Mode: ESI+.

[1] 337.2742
79.0546|134(C6H7+)  81.0702|634(C6H9+)  83.0858|217(C6H11+)  91.0544|101(C7H7+)  93.0701|169(C7H9+)  95.0857|603(C7H11+)  97.1014|141(C7H13+)  105.0701|77(C8H9+)  107.0857|122(C8H11+)  109.1014|270(C8H13+)  119.0858|95(C9H11+)  121.1014|117(C9H13+)  123.1170|114(C9H15+)  133.1013|97(C10H13+)  135.1170|67(C10H15+)  147.1170|70(C11H15+ (loss of C10H22O3))  263.2371|65(C18H31O+ (loss of C3H6O2))  337.2741|999(C21H37O3+ (precursor))
Call: Ion formula C21H37O3+; adduct and structure open. Elutes at 309 s.

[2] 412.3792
81.0700|37(C6H9+)  84.0810|22  85.0651|70(C5H9O+)  102.0916|172(C5H12NO+)  123.1170|22  255.2322|608(C16H31O2+ (loss of C9H19NO))  272.2589|145(C16H34NO2+ (loss of C9H16O))  312.2899|869(C19H38NO2+ (loss of C6H12O))  412.3793|999(C25H50NO3+ (precursor))
Call: Ion C25H50NO3+, likely [M+H]+ of C25H49NO3; structure open. Class: Fatty Acyls. Elutes at 317 s.
Structure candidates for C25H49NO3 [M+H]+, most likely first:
  CCCCCCCCCCCCCC(=O)OCCN1C(C)(C)CC(O)CC1(C)C (in silico) 18%
  none of these 82%

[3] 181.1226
79.0542|29  81.0335|23  81.0699|30  83.0494|313(C5H7O+ (loss of C6H10O))  95.0492|101(C6H7O+ (loss of C5H10O))  97.0650|163(C6H9O+ (loss of C5H8O))  107.0857|34  116.9720|85  121.1012|84(C9H13+ (loss of C2H4O2))  125.0598|887(C7H9O2+ (loss of C4H8))  135.1171|36  139.9879|47  145.1015|83(C11H13+ (loss of 2 H2O))  163.1119|999(C11H15O+ (loss of H2O))  164.0821|67  181.1225|412(C11H17O2+ (precursor))
Call: Ion C11H17O2+, likely [M+H]+ of C11H16O2; structure open. Elutes at 346 s.
Structure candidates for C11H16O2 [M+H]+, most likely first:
  3-methyl-1-(7-oxabicyclo[2.2.1]heptan-2-yl)but-2-en-1-one, CC(C)=CC(=O)C1CC2CCC1O2 10%
  2,2-dimethyl-5,6,7,8-tetrahydro-3H-chromen-4-one, CC1(C)CC(=O)C2=C(CCCC2)O1 6%
  CC(C)=CC(=O)CC1CCCC1=O (in silico) 3%
  none of these 81%

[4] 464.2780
79.0545|77(C6H7+)  81.0702|190(C6H9+)  91.0544|42(C7H7+)  93.0701|114(C7H9+)  95.0857|187(C7H11+)  105.0700|39  107.0857|78(C8H11+)  109.1013|97(C8H13+)  113.0000|179(CH6O4P+)  119.0857|43(C9H11+)  121.1013|90(C9H13+)  123.1170|39  133.1013|40(C10H13+)  135.1170|59(C10H15+)  169.0263|163(C4H10O5P+)  187.0370|34  261.2215|60(C18H29O+)  335.2584|999(C21H35O3+ (loss of CH8NO4P))
Call: Ion formula C22H43NO7P+; adduct and structure open. Class: Glycerophospholipids. Elutes at 301 s.

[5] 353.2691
79.0545|261(C6H7+)  81.0702|632(C6H9+)  93.0701|490(C7H9+)  95.0857|582(C7H11+)  107.0857|381(C8H11+)  109.1014|345(C8H13+)  121.1013|383(C9H13+)  123.1170|194(C9H15+)  131.0858|236(C10H11+)  135.1171|357(C10H15+)  145.1014|251(C11H13+)  147.1172|196(C11H15+)  149.1328|327(C11H17+)  159.1171|185(C12H15+ (loss of C9H22O4))  163.1485|254(C12H19+ (loss of C9H18O4))  173.1328|265(C13H17+ (loss of C8H20O4))  243.2110|468(C18H27+ (loss of C3H10O4))  261.2216|999(C18H29O+ (loss of C3H8O3))
Call: Ion formula C21H37O4+; adduct and structure open. Class: Fatty Acyls. Elutes at 300 s.

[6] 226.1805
79.0545|267(C6H7+ (loss of C7H17NO2))  81.0702|952(C6H9+ (loss of C7H15NO2))  83.0858|193(C6H11+ (loss of C7H13NO2))  93.0700|440(C7H9+ (loss of C6H15NO2))  95.0857|886(C7H11+ (loss of C6H13NO2))  107.0857|691(C8H11+ (loss of C5H13NO2))  109.1012|182(C8H13+ (loss of C5H11NO2))  121.1013|297(C9H13+ (loss of C4H11NO2))  131.0857|578(C10H11+ (loss of C3H13NO2))  147.1168|209(C11H15+ (loss of C2H9NO2))  149.1328|272(C11H17+ (loss of C2H7NO2))  161.9698|169  163.1485|366(C12H19+ (loss of CH5NO2))  173.1327|999(C13H17+ (loss of 2 H2O + NH3))  180.1751|158(C12H22N+ (loss of CH2O2))  191.1434|270(C13H19O+ (loss of H2O + NH3))  209.1539|237(C13H21O2+ (loss of NH3))  226.1806|377(C13H24NO2+ (precursor))
Call: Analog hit: Brassylic acid | O=C(O)CCCCCCCCCCCC(=O)O | [M+H-H2O]+ | delta -0.9840 | +HN -O. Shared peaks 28, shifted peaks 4. Ion formula C13H24NO2+. Most simply O replaced by NH (such as acid to amide), position undetermined. Treat the relationship as a lead only. Elutes at 345 s.

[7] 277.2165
79.0545|558(C6H7+ (loss of C12H22O2))  81.0702|312(C6H9+ (loss of C12H20O2))  83.0858|84(C6H11+ (loss of C12H18O2))  91.0544|174(C7H7+ (loss of C11H22O2))  93.0701|991(C7H9+ (loss of C11H20O2))  95.0857|285(C7H11+ (loss of C11H18O2))  105.0701|132(C8H9+ (loss of C10H20O2))  107.0857|649(C8H11+ (loss of C10H18O2))  109.1014|252(C8H13+ (loss of C10H16O2))  119.0857|140(C9H11+ (loss of C9H18O2))  121.1013|695(C9H13+ (loss of C9H16O2))  133.1013|200(C10H13+ (loss of C8H16O2))  135.1170|999(C10H15+ (loss of C8H14O2))  147.1171|124(C11H15+ (loss of C7H14O2))  149.1328|404(C11H17+ (loss of C7H12O2))  161.1330|87(C12H17+ (loss of C6H12O2))  163.1483|126(C12H19+ (loss of C6H10O2))  277.2165|879(C18H29O2+ (precursor))
Call: Ion formula C18H29O2+; adduct and structure open. Elutes at 303 s.

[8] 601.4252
81.0702|599(C6H9+)  93.0700|898(C7H9+)  95.0858|637(C7H11+)  105.0701|768(C8H9+)  107.0858|879(C8H11+)  109.1012|587(C8H13+)  119.0858|999(C9H11+)  121.1015|968(C9H13+)  131.0858|433(C10H11+)  133.1013|632(C10H13+)  143.0862|470(C11H11+)  145.1013|733(C11H13+)  157.1017|859(C12H13+)  159.1169|587(C12H15+)  169.1025|375  171.1169|509(C13H15+)  197.1328|378(C15H17+)  209.1324|372(C16H17+)
Call: Ion formula C40H57O4+; adduct and structure open. Class: Prenol lipids. Elutes at 332 s.

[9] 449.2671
79.0546|56(C6H7+)  81.0702|261(C6H9+)  83.0858|104(C6H11+)  93.0701|81(C7H9+)  95.0857|263(C7H11+)  97.1014|70(C7H13+)  107.0857|62(C8H11+)  109.1014|135(C8H13+)  113.0000|359(CH6O4P+)  119.0857|49(C9H11+)  121.1013|72(C9H13+)  123.1170|63(C9H15+)  133.1014|55(C10H13+)  147.1171|46(C11H15+)  169.0264|344(C4H10O5P+)  245.2267|45(C18H29+)  263.2373|60(C18H31O+ (loss of C4H11O6P))  337.2742|999(C21H37O3+ (loss of CH5O4P))
Call: Ion C22H42O7P+, likely [M+H]+ of C22H41O7P; structure open. Class: Glycerophospholipids. Elutes at 309 s.
Structure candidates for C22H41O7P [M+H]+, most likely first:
  CCCCCC=CCC=CCCCCCCCC(=O)OCC(O)COP(=O)(O)OC 44%
  CCCCCC=CCC=CCCCCCCCC(=O)OC(CO)COP(=O)(O)OC (in silico) 5%
  none of these 51%

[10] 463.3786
81.0701|146(C6H9+)  83.0858|54(C6H11+)  85.1012|221(C6H13+)  95.0856|143(C7H11+)  97.1013|72(C7H13+)  109.0650|67(C7H9O+)  109.1014|133(C8H13+)  123.0807|65(C8H11O+)  125.0600|78(C7H9O2+)  127.0753|572(C7H11O2+)  139.0755|999(C8H11O2+)  151.0752|56(C9H11O2+)  177.0913|184(C11H13O2+)  319.2992|65(C22H39O+ (loss of C7H12O3))  347.3323|218(C24H43O+ (loss of C5H8O3))  417.3734|221(C28H49O2+ (loss of CH2O2))  445.3684|554(C29H49O3+ (loss of H2O))  463.3777|486(C29H51O4+ (precursor))
Call: Ion formula C29H51O4+; adduct and structure open. Elutes at 363 s.

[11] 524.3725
86.0967|165(C5H12N+)  104.1071|820(C5H14NO+)  125.0003|82(C2H6O4P+)  184.0736|999(C5H15NO4P+)  506.3611|88(C26H53NO6P+ (loss of H2O))  524.3714|199(C26H55NO7P+ (precursor))
Call: Fragments are those of a lysophosphatidylcholine. Mass fits LPC 18:0, C26H54NO7P, as [M+H]+. Elutes at 324 s.

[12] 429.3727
81.0702|78(C6H9+)  95.0859|180(C7H11+)  97.0652|71(C6H9O+)  97.1012|64(C7H13+)  105.0702|109(C8H9+)  109.1012|130(C8H13+)  121.1015|68(C9H13+)  133.1014|168(C10H13+)  135.1168|83(C10H15+)  145.1011|78(C11H13+)  147.1170|42(C11H15+)  157.1015|152(C12H13+)  159.1172|86(C12H15+)  163.1120|60(C11H15O+)  317.2839|79(C22H37O+ (loss of C7H12O))  393.3520|226(C29H45+ (loss of 2 H2O))  411.3621|999(C29H47O+ (loss of H2O))  429.3706|210(C29H49O2+ (precursor))
Call: Ion C29H49O2+, likely [M+H]+ of C29H48O2; structure open. Class: Steroids and steroid derivatives. Elutes at 362 s.
Structure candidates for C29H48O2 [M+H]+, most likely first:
  6alpha-hydroxystigmast-4-en-3-one, CCC(CCC(C)C1CCC2C3CC(O)C4=CC(=O)CCC4(C)C3CCC12C)C(C)C 13%
  CCC(CCC(C)C1CCC2C3C(=O)C=C4CC(O)CCC4(C)C3CCC12C)C(C)C 8%
  none of these 79%

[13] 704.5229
79.0545|51(C6H7+)  81.0702|265(C6H9+)  83.0858|91(C6H11+)  85.1014|88(C6H13+)  93.0701|58(C7H9+)  95.0857|298(C7H11+)  97.1013|63(C7H13+)  107.0857|41(C8H11+)  109.1014|153(C8H13+)  113.0000|33  121.1014|42(C9H13+)  123.1170|84(C9H15+)  133.1013|34  137.1327|34  169.0264|92(C4H10O5P+)  239.2373|42(C16H31O+)  263.2376|39  575.5041|999(C37H67O4+ (loss of CH8NO4P))
Call: Ion formula C38H75NO8P+; adduct and structure open. Class: Glycerophospholipids. Elutes at 336 s.

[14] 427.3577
81.0701|72(C6H9+)  83.0858|70(C6H11+)  95.0855|176(C7H11+)  97.0650|52(C6H9O+)  97.1015|54(C7H13+)  105.0697|43(C8H9+)  107.0852|50(C8H11+)  109.1011|149(C8H13+)  119.0859|75(C9H11+)  121.1008|50(C9H13+)  133.1012|232(C10H13+)  135.1169|143(C10H15+)  157.1014|55(C12H13+)  197.1331|55(C15H17+)  199.1483|54(C15H19+)  391.3332|165  409.3468|999(C29H45O+ (loss of H2O))  427.3575|180(C29H47O2+ (precursor))
Call: Ion formula C29H47O2+; adduct and structure open. Class: Steroids and steroid derivatives. Elutes at 352 s.

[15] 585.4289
81.0702|307  93.0702|465(C7H9+)  95.0857|287(C7H11+)  105.0700|748(C8H9+)  107.0857|425(C8H11+)  109.1013|272(C8H13+)  119.0857|999(C9H11+)  121.1013|690(C9H13+)  131.0860|347(C10H11+)  133.1013|689(C10H13+)  143.0860|263(C11H11+)  145.1013|787(C11H13+)  147.1172|403(C11H15+)  157.1016|519(C12H13+)  159.1175|350(C12H15+)  167.1063|271  171.1172|342(C13H15+)  173.1324|263(C13H17+)
Call: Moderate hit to Antheraxanthin, C12(C=CC(C)=CC=CC(C)=CC=CC=C(C)C=CC=C(C)C=CC3=C(C)CC(O)CC3(C)C)OC1(C)CC(O)CC2(C)C; C40H56O3 as [M+H]+. The formula is firmer than the structure. (Lipids and lipid-like molecules > Prenol lipids). Elutes at 357 s.

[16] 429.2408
79.0545|35  81.0702|54(C6H9+)  93.0701|57(C7H9+)  95.0857|55(C7H11+)  107.0858|50(C8H11+)  109.1015|29  113.0000|627(CH6O4P+)  121.1013|61(C9H13+)  131.0856|32  133.1013|31  135.1170|51(C10H15+)  145.1013|32  149.1328|43(C11H17+)  159.1173|28  169.0264|999(C4H10O5P+)  173.1330|35  243.2111|71(C18H27+ (loss of C4H11O6P))  261.2214|160(C18H29O+ (loss of C4H9O5P))
Call: Ion formula C22H38O6P+; adduct and structure open. Another ion of the same compound would help confirm this. Elutes at 301 s.

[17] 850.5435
79.0546|75(C6H7+)  81.0701|139(C6H9+)  83.0858|76(C6H11+)  85.1014|55(C6H13+)  93.0703|114(C7H9+)  95.0857|210(C7H11+)  107.0855|55(C8H11+)  109.1015|119(C8H13+)  113.0000|269(CH6O4P+)  121.1013|74(C9H13+)  169.0263|999(C4H10O5P+)  170.0302|119  184.0738|63  239.2375|50(C16H31O+)  313.2740|232(C19H37O3+)  314.2766|185  407.2568|83(C20H40O6P+)  573.4886|853(C37H65O4+)
Call: Fragments are those of a phosphatidylinositol. Mass fits PI 34:3, C43H77O13P, as [M+NH4]+. Elutes at 319 s.

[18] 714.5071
79.0545|98(C6H7+)  81.0701|194(C6H9+)  83.0858|74(C6H11+)  85.1014|81(C6H13+)  91.0544|47(C7H7+)  93.0701|149(C7H9+)  95.0857|240(C7H11+)  97.1016|39  105.0701|56(C8H9+)  107.0857|84(C8H11+)  109.1014|115(C8H13+)  119.0853|37  121.1013|108(C9H13+)  123.1169|45(C9H15+)  133.1012|41(C10H13+)  135.1168|54(C10H15+)  335.2585|48(C21H35O3+)  573.4886|999(C37H65O4+ (loss of C2H8NO4P))
Call: PE 34:3, C39H72NO8P, [M+H]+; phosphatidylethanolamine by its class-specific fragments. Elutes at 326 s.

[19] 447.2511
79.0545|129(C6H7+)  81.0701|368(C6H9+)  93.0700|205(C7H9+)  95.0856|348(C7H11+)  105.0700|81(C8H9+)  107.0856|166(C8H11+)  109.1013|195(C8H13+)  112.9999|466(CH6O4P+)  119.0856|84(C9H11+)  121.1012|160(C9H13+)  123.1169|90(C9H15+)  133.1012|84(C10H13+)  135.1169|124(C10H15+)  149.1327|78(C11H17+)  169.0262|249(C4H10O5P+)  243.2109|88(C18H27+)  261.2213|162(C18H29O+ (loss of C4H11O6P))  335.2582|999(C21H35O3+ (loss of CH5O4P))
Call: Ion C22H40O7P+, likely [M+H]+ of C22H39O7P; structure open. Class: Glycerophospholipids. Elutes at 299 s.
Structure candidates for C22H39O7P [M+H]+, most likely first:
  CCC=CCC=CCC=CCCCCCCCC(=O)OCC(O)COP(=O)(O)OC (in silico) 11%
  CCC=CCC=CCC=CCCCCCCCC(=O)OC(CO)COP(=O)(O)OC (in silico) 4%
  none of these 85%

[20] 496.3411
86.0967|200(C5H12N+)  104.1072|829(C5H14NO+)  125.0000|84(C2H6O4P+)  184.0737|999(C5H15NO4P+)  313.2735|21  478.3302|87(C24H49NO6P+ (loss of H2O))  496.3411|169(C24H51NO7P+ (precursor))
Call: LPC 16:0, C24H50NO7P, [M+H]+; lysophosphatidylcholine by its class-specific fragments. Elutes at 308 s.

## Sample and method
Source: Cucumis melo
MS platform: Q Exactive
Study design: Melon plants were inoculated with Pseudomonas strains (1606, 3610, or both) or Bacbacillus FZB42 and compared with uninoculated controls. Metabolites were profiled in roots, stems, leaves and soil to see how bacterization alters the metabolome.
Treatment: Bacillus FZB42
Material: stem 5
Title: bacterized plants
Tags: Bacterized plants
Accession: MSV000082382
